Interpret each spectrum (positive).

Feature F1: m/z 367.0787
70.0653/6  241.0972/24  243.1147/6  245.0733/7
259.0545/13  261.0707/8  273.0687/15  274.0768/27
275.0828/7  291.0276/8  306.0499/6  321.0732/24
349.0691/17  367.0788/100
C16H19N2O4S2+; most likely C16H18N2O4S2 as [M+H]+. No structure assigned. (p = 0.93). Eluted at 371 s.
Annotated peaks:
  70.0653 = C4H8N+
  241.0972 = C14H13N2O2+
  245.0733 = C13H13N2OS+
  273.0687 = C14H13N2O2S+ loss of C2H6O2S
  274.0768 = C14H14N2O2S+•
  306.0499 = C14H14N2O2S2+•
  321.0732 = C15H17N2O2S2+ loss of CH2O2
  367.0788 = C16H19N2O4S2+ precursor

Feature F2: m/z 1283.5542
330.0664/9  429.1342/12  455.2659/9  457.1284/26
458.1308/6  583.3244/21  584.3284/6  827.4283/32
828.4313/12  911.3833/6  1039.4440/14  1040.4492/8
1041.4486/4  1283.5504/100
Unknown. Eluted at 637 s.

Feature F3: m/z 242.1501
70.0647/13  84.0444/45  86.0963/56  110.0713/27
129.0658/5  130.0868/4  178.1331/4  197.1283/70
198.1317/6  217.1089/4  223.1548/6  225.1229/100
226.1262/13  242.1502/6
Ion formula C11H20N3O3+; adduct and structure open. (p = 0.95). Eluted at 76 s.
Annotated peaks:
  70.0647 = C4H8N+
  84.0444 = C4H6NO+
  86.0963 = C5H12N+
  110.0713 = C5H8N3+
  129.0658 = C5H9N2O2+
  178.1331 = C10H16N3+ loss of CH2O2 + H2O
  197.1283 = C10H17N2O2+ loss of CH3NO
  225.1229 = C11H17N2O3+ loss of NH3
  242.1502 = C11H20N3O3+ precursor

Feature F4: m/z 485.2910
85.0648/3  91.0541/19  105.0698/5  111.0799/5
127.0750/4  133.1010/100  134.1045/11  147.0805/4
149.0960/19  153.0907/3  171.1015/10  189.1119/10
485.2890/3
C29H40O6, [M+H]+: CCCc1ccc(C2OC(C(O)CO)C3OC(c4ccc(CCC)cc4)OC(CCC)C3O2)cc1 or an isomer (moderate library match). Eluted at 847 s.
Annotated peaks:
  91.0541 = C7H7+
  105.0698 = C8H9+
  111.0799 = C7H11O+
  133.1010 = C10H13+
  147.0805 = C10H11O+
  149.0960 = C10H13O+
  153.0907 = C9H13O2+
  485.2890 = C29H41O6+ precursor

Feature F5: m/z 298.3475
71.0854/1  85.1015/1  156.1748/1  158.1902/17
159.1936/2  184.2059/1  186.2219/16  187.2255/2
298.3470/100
Ion formula C20H44N+; adduct and structure open. (p = 1.00). Eluted at 755 s.
Annotated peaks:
  71.0854 = C5H11+
  85.1015 = C6H13+
  156.1748 = C10H22N+
  158.1902 = C10H24N+
  184.2059 = C12H26N+
  186.2219 = C12H28N+
  298.3470 = C20H44N+ precursor

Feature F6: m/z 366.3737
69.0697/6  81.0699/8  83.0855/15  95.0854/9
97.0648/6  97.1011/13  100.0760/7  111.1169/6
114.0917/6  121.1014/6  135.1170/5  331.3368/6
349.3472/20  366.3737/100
Ion formula C24H48NO+; adduct and structure open. (p = 1.00). Eluted at 1147 s.
Annotated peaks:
  69.0697 = C5H9+
  81.0699 = C6H9+
  83.0855 = C6H11+
  95.0854 = C7H11+
  97.0648 = C6H9O+
  97.1011 = C7H13+
  100.0760 = C5H10NO+
  111.1169 = C8H15+
  114.0917 = C6H12NO+
  121.1014 = C9H13+
  135.1170 = C10H15+
  331.3368 = C24H43+ loss of H2O + NH3
  349.3472 = C24H45O+ loss of NH3
  366.3737 = C24H48NO+ precursor

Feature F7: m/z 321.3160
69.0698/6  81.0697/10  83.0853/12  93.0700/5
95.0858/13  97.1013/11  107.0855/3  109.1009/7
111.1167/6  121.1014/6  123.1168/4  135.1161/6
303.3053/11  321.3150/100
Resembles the [M+H-H2O]+ spectrum of FA 18:1 (m/z 265.2526); the precursor differs by +C4H8. Ion formula C22H41O+. Reads as C4H8 more (longer chain). The formula is firmer than the structure. Eluted at 1068 s.
Annotated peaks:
  69.0698 = C5H9+
  81.0697 = C6H9+
  83.0853 = C6H11+
  93.0700 = C7H9+
  95.0858 = C7H11+
  97.1013 = C7H13+
  107.0855 = C8H11+
  109.1009 = C8H13+
  111.1167 = C8H15+
  121.1014 = C9H13+
  123.1168 = C9H15+
  135.1161 = C10H15+
  303.3053 = C22H39+ loss of H2O
  321.3150 = C22H41O+ precursor

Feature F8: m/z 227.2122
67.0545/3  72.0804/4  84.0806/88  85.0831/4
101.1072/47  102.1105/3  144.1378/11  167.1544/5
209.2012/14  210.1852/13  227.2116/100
Ion formula C13H27N2O+; adduct and structure open. (p = 1.00). Eluted at 545 s.
Annotated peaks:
  72.0804 = C4H10N+
  84.0806 = C5H10N+
  101.1072 = C5H13N2+
  144.1378 = C8H18NO+ loss of C5H9N
  167.1544 = C10H19N2+ loss of C3H8O
  209.2012 = C13H25N2+ loss of H2O
  210.1852 = C13H24NO+ loss of NH3
  227.2116 = C13H27N2O+ precursor

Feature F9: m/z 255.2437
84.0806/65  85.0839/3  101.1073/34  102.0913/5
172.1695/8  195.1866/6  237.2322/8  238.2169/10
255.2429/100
Ion formula C15H31N2O+; adduct and structure open. (p = 1.00). Eluted at 667 s.
Annotated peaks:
  84.0806 = C5H10N+
  101.1073 = C5H13N2+
  102.0913 = C5H12NO+
  172.1695 = C10H22NO+ loss of C5H9N
  237.2322 = C15H29N2+ loss of H2O
  238.2169 = C15H28NO+ loss of NH3
  255.2429 = C15H31N2O+ precursor

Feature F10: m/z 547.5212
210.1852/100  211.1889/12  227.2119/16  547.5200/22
Precursor ion composition C35H67N2O2+; no structure assigned. Eluted at 1108 s.
Annotated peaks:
  210.1852 = C13H24NO+
  227.2119 = C13H27N2O+
  547.5200 = C35H67N2O2+ precursor

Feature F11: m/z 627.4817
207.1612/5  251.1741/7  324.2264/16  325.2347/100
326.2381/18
Ion formula C34H68NaO8+; adduct and structure open. (p = 0.91). Eluted at 783 s.
Annotated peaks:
  325.2347 = C17H34NaO4+

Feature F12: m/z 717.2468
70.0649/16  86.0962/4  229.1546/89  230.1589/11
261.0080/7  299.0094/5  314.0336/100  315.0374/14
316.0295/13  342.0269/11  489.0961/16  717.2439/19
Best formula C36H39F3N2O8S as [M+H]+; not identified further. Eluted at 622 s.
Annotated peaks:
  70.0649 = C4H8N+
  229.1546 = C11H21N2O3+
  261.0080 = C6H10FO8S+
  342.0269 = C13H12NO8S+
  717.2439 = C36H40F3N2O8S+ precursor

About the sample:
Organism or sample type: Burkholderia
Acquired on: impact
Medium: LB
Strain: Burkholderia cenocepacia K56-2
Extract: solid-phase extraction
Genotype: hmgA variant
Title: Burkholderia trimethoprim LB
Keywords: Burkholderia, Trimethoprim
